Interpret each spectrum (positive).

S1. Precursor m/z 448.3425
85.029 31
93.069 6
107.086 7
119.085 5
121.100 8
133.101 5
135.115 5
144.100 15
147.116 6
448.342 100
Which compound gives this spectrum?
Ion formula C27H46NO4+; adduct and structure open. Confidence 1.00. Retention 431 s.
Fragment ions: m/z 448.342 precursor; m/z 133.101 C10H13+; m/z 107.086 C8H11+; m/z 93.069 C7H9+; m/z 85.029 C4H5O2+

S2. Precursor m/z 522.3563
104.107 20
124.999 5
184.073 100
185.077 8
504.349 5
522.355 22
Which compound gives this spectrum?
Fragments are those of a lysophosphatidylcholine. Mass fits LPC 18:1, C26H52NO7P, as [M+H]+. Retention 432 s.
Fragment ions: m/z 522.355 precursor; m/z 184.073 C5H15NO4P+; m/z 104.107 C5H14NO+

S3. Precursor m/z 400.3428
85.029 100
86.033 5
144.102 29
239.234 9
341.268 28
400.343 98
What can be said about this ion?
Ion formula C23H46NO4+; adduct and structure open. Likely class: Fatty Acyls. Confidence 1.00. Retention 445 s.
Fragment ions: m/z 400.343 precursor; m/z 341.268 C20H37O4+ loss of C3H9N; m/z 144.102 C7H14NO2+; m/z 85.029 C4H5O2+

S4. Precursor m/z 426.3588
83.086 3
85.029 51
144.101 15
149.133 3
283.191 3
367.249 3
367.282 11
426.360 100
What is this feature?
Level 3: CAR 18:1 | C25H47NO4 | [M+H]+. Retention 452 s.
Fragment ions: m/z 426.360 precursor; m/z 283.191 C16H27O4+ loss of C9H21N; m/z 149.133 C11H17+; m/z 85.029 C4H5O2+; m/z 83.086 C6H11+

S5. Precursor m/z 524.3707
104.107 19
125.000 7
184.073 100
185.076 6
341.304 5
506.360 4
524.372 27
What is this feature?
[M+H]+ of LPC 18:0, C26H54NO7P (rule-based lipid annotation). Retention 458 s.
Fragment ions: m/z 524.372 precursor; m/z 506.360 C26H53NO6P+ loss of H2O; m/z 341.304 C21H41O3+ loss of C5H14NO4P; m/z 184.073 C5H15NO4P+; m/z 125.000 C2H6O4P+; m/z 104.107 C5H14NO+

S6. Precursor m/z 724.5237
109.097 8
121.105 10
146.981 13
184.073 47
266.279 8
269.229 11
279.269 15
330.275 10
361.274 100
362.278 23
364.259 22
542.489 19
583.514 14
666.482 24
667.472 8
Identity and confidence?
No annotation. Retention 576 s.

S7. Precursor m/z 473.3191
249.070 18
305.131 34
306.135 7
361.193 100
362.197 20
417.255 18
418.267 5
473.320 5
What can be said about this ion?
C29H46O3P+; most likely C29H45O3P as [M+H]+. No structure assigned. Likely class: Benzene and substituted derivatives. Confidence 0.94. Retention 588 s.
Structure candidates for C29H45O3P [M+H]+, most likely first: CC(C)(C)c1ccc(OP(C)(=O)Oc2ccc(C(C)(C)C)cc2C(C)(C)C)c(C(C)(C)C)c1, p=0.25; bis(2,4-ditert-butylphenyl) methyl phosphite, COP(Oc1ccc(C(C)(C)C)cc1C(C)(C)C)Oc1ccc(C(C)(C)C)cc1C(C)(C)C, p=0.14; Cc1cc(C(C)(C)C)c(OP(O)Oc2ccc(C(C)(C)C)cc2C(C)(C)C)c(C(C)(C)C)c1, p=0.11; none of these, p=0.50
Fragment ions: m/z 473.320 precursor; m/z 417.255 C25H38O3P+ loss of C4H8; m/z 361.193 C21H30O3P+ loss of C8H16; m/z 305.131 C17H22O3P+ loss of C12H24

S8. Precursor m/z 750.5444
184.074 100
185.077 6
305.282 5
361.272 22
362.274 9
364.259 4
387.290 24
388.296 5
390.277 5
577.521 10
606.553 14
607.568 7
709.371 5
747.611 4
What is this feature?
Ion formula C43H77NO7P+; adduct and structure open. Likely class: Glycerophospholipids. Confidence 0.99. Retention 592 s.
Fragment ions: m/z 607.568 C39H75O4+ loss of C4H2NO3P; m/z 577.521 C37H69O4+ loss of C6H8NO3P; m/z 390.277 C20H41NO4P+; m/z 387.290 C25H39O3+; m/z 361.272 C23H37O3+; m/z 184.074 C5H15NO4P+

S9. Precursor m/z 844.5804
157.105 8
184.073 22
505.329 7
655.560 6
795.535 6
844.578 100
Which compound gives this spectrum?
No confident match or formula. Retention 633 s.

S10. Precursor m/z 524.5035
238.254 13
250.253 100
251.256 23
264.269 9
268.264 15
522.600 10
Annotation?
C33H66NO3+; most likely C33H65NO3 as [M+H]+. No structure assigned. Likely class: Sphingolipids. Confidence 1.00. Retention 664 s.
Fragment ions: m/z 268.264 C17H34NO+; m/z 264.269 C18H34N+; m/z 250.253 C17H32N+; m/z 238.254 C16H32N+

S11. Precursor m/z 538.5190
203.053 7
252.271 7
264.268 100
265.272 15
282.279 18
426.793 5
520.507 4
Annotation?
Fragments are those of a ceramide. Mass fits Cer 18:1;O2/16:0, C34H67NO3, as [M+H]+. Retention 678 s.
Fragment ions: m/z 520.507 C34H66NO2+ loss of H2O; m/z 282.279 C18H36NO+; m/z 264.268 C18H34N+

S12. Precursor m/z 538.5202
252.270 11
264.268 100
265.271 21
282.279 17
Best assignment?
Head-group and chain ions give ceramide: Cer 18:1;O2/16:0, C34H67NO3, [M+H]+. Retention 682 s.
Fragment ions: m/z 282.279 C18H36NO+; m/z 264.268 C18H34N+; m/z 252.270 C17H34N+

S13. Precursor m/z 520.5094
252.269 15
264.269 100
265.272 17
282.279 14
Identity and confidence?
ceramide; Cer 18:1;O2/16:0; C34H67NO3; [M+H-H2O]+. Retention 684 s.
Fragment ions: m/z 282.279 C18H36NO+; m/z 264.269 C18H34N+; m/z 252.269 C17H34N+

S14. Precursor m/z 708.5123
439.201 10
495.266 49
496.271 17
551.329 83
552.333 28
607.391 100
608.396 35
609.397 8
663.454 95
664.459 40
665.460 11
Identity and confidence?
No annotation. Retention 709 s.

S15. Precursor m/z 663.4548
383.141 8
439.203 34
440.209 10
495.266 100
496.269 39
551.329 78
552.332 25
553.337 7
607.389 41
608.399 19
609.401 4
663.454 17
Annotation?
C42H63O4P, seen as [M+H]+. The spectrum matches Tris(2,4-di-tert-butylphenyl)phosphate, CC(C)(C)c1ccc(OP(=O)(Oc2ccc(C(C)(C)C)cc2C(C)(C)C)Oc2ccc(C(C)(C)C)cc2C(C)(C)C)c(C(C)(C)C)c1 (MSI level 2). Belongs to Organic acids and derivatives > Organic phosphoric acids and derivatives. May be an in-source fragment of S14. Retention 709 s.
Fragment ions: m/z 663.454 precursor; m/z 608.399 C38H57O4P+•; m/z 551.329 C34H48O4P+ loss of C8H16; m/z 495.266 C30H40O4P+ loss of C12H24; m/z 439.203 C26H32O4P+; m/z 383.141 C22H24O4P+

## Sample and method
Source given for the study: food metagenome
Instrument: maXis
Study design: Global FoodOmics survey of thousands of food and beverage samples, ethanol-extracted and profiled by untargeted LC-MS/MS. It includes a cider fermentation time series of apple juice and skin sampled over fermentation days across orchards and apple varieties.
Material: food
Extract: ethanol-water
Method: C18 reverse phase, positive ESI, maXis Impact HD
Title: GFOP - Food - Plate1-26;28
MassIVE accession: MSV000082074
